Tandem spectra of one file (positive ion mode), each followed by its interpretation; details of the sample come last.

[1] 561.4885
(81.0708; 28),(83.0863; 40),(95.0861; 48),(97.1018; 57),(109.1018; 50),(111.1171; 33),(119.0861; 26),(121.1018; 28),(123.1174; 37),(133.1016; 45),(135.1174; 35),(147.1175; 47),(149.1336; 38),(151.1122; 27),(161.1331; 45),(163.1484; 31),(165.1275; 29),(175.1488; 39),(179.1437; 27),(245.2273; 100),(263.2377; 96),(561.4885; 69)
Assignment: Ion formula C36H65O4+; adduct and structure open. Class: Fatty Acyls. Confidence 1.00. Retention time: 363 s.
Peak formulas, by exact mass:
81.0708 = C6H9+
83.0863 = C6H11+
95.0861 = C7H11+
97.1018 = C7H13+
109.1018 = C8H13+
111.1171 = C8H15+
119.0861 = C9H11+
121.1018 = C9H13+
123.1174 = C9H15+
133.1016 = C10H13+
135.1174 = C10H15+
147.1175 = C11H15+
149.1336 = C11H17+
151.1122 = C10H15O+
161.1331 = C12H17+
163.1484 = C12H19+
165.1275 = C11H17O+
175.1488 = C13H19+
179.1437 = C12H19O+
245.2273 = C18H29+
263.2377 = C18H31O+
561.4885 = C36H65O4+ (precursor)

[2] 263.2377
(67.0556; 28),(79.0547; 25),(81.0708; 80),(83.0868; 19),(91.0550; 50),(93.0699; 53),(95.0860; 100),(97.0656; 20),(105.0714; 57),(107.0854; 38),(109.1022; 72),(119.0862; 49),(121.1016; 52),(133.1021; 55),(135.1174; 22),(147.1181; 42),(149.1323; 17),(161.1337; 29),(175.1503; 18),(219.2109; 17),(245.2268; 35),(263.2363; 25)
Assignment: Ion formula C18H31O+; adduct and structure open. Class: Fatty Acyls. Confidence 1.00. Possibly an in-source product of scan 1. Retention time: 363 s.
Peak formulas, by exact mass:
79.0547 = C6H7+
81.0708 = C6H9+
91.0550 = C7H7+
93.0699 = C7H9+
95.0860 = C7H11+
97.0656 = C6H9O+
107.0854 = C8H11+
109.1022 = C8H13+
119.0862 = C9H11+
121.1016 = C9H13+
133.1021 = C10H13+
135.1174 = C10H15+
147.1181 = C11H15+
149.1323 = C11H17+
161.1337 = C12H17+
219.2109 = C16H27+ loss of C2H4O
245.2268 = C18H29+ loss of H2O
263.2363 = C18H31O+ (precursor)

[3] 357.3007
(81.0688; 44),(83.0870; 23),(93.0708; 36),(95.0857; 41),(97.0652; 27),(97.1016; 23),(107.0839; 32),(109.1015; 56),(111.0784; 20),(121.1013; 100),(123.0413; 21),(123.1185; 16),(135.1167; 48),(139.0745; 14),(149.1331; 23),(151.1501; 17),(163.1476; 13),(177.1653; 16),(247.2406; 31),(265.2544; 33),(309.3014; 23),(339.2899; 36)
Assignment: [M+H]+ of C21H40O4. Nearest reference: MG 18:1; the fit is partial. Compound class: monoacylglycerol. Retention time: 366 s.
Peak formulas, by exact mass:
93.0708 = C7H9+
95.0857 = C7H11+
97.0652 = C6H9O+
97.1016 = C7H13+
109.1015 = C8H13+
121.1013 = C9H13+
135.1167 = C10H15+
149.1331 = C11H17+
177.1653 = C13H21+
265.2544 = C18H33O+ loss of C3H8O3
339.2899 = C21H39O3+ loss of H2O

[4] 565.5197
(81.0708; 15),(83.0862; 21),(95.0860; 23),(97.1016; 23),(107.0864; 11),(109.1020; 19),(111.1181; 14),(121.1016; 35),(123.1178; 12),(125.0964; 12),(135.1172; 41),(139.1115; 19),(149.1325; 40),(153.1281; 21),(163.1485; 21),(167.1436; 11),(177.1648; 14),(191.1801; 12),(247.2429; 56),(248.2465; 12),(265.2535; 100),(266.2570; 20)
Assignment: Ion formula C36H69O4+; adduct and structure open. Class: Fatty Acyls. Confidence 1.00. Retention time: 380 s.
Peak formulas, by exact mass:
81.0708 = C6H9+
83.0862 = C6H11+
95.0860 = C7H11+
97.1016 = C7H13+
107.0864 = C8H11+
109.1020 = C8H13+
111.1181 = C8H15+
121.1016 = C9H13+
123.1178 = C9H15+
125.0964 = C8H13O+
135.1172 = C10H15+
139.1115 = C9H15O+
149.1325 = C11H17+
153.1281 = C10H17O+
163.1485 = C12H19+
167.1436 = C11H19O+
177.1648 = C13H21+
191.1801 = C14H23+
247.2429 = C18H31+
265.2535 = C18H33O+

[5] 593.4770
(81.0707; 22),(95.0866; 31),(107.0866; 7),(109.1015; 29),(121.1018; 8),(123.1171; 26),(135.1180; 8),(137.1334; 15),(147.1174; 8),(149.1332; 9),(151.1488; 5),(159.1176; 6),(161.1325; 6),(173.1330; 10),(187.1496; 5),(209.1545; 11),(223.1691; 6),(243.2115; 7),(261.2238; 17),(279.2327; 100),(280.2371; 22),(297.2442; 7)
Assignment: Ion formula C36H65O6+; adduct and structure open. Class: Fatty Acyls. Confidence 1.00. Retention time: 392 s.
Peak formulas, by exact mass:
81.0707 = C6H9+
95.0866 = C7H11+
107.0866 = C8H11+
109.1015 = C8H13+
121.1018 = C9H13+
123.1171 = C9H15+
135.1180 = C10H15+
137.1334 = C10H17+
147.1174 = C11H15+
149.1332 = C11H17+
151.1488 = C11H19+
159.1176 = C12H15+
161.1325 = C12H17+
173.1330 = C13H17+
187.1496 = C14H19+
209.1545 = C13H21O2+
223.1691 = C14H23O2+
243.2115 = C18H27+
279.2327 = C18H31O2+
297.2442 = C18H33O3+

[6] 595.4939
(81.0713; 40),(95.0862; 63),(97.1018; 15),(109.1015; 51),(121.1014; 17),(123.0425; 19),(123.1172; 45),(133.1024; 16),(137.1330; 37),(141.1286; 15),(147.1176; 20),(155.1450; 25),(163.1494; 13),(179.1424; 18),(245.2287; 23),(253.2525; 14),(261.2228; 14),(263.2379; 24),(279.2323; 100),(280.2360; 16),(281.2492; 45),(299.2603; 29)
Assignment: Ion formula C36H67O6+; adduct and structure open. Confidence 0.93. Retention time: 403 s.
Structure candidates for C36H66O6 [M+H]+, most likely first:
CCCCCCC(O)CC1OC1CCCCCCCC(=O)OC(CC=CCCCCCCCC(=O)O)CCCCCC: 0.07
other: 0.93
Peak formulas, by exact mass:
95.0862 = C7H11+
97.1018 = C7H13+
109.1015 = C8H13+
121.1014 = C9H13+
123.1172 = C9H15+
133.1024 = C10H13+
137.1330 = C10H17+
141.1286 = C9H17O+
147.1176 = C11H15+
163.1494 = C12H19+
253.2525 = C17H33O+
261.2228 = C18H29O+
263.2379 = C18H31O+
279.2323 = C18H31O2+
281.2492 = C18H33O2+
299.2603 = C18H35O3+

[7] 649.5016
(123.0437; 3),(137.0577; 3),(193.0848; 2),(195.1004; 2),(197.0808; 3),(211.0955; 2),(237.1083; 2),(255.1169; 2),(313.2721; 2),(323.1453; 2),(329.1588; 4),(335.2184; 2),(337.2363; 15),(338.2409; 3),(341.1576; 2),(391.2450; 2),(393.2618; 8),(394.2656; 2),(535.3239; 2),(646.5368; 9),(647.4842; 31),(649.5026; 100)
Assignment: No confident match or formula. Retention time: 435 s.

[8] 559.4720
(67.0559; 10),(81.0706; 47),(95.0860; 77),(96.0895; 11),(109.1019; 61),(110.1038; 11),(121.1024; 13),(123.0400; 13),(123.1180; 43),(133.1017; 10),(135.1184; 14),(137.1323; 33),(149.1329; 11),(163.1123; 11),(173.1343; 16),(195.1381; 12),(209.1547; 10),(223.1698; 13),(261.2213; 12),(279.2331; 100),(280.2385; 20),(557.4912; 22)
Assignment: Ion formula C36H63O4+; adduct and structure open. Class: Fatty Acyls. Confidence 0.91. Retention time: 469 s.
Peak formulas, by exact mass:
81.0706 = C6H9+
95.0860 = C7H11+
109.1019 = C8H13+
121.1024 = C9H13+
123.1180 = C9H15+
133.1017 = C10H13+
137.1323 = C10H17+
149.1329 = C11H17+
163.1123 = C11H15O+
195.1381 = C12H19O2+
209.1547 = C13H21O2+
223.1698 = C14H23O2+
261.2213 = C18H29O+
279.2331 = C18H31O2+

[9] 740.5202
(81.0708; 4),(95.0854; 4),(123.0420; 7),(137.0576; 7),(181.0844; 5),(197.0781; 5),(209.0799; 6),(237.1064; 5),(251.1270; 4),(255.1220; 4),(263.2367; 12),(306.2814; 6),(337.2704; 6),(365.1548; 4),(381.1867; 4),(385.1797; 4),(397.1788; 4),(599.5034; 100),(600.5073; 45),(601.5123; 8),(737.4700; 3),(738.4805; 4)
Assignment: [M+H]+ of PE 36:4, C41H74NO8P (rule-based lipid annotation). Retention time: 556 s.
Peak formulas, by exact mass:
263.2367 = C18H31O+
306.2814 = C20H36NO+
599.5034 = C39H67O4+

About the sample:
Organism or sample type: Pyrenochaeta gentianicola
Instrument: impact HD
Preparation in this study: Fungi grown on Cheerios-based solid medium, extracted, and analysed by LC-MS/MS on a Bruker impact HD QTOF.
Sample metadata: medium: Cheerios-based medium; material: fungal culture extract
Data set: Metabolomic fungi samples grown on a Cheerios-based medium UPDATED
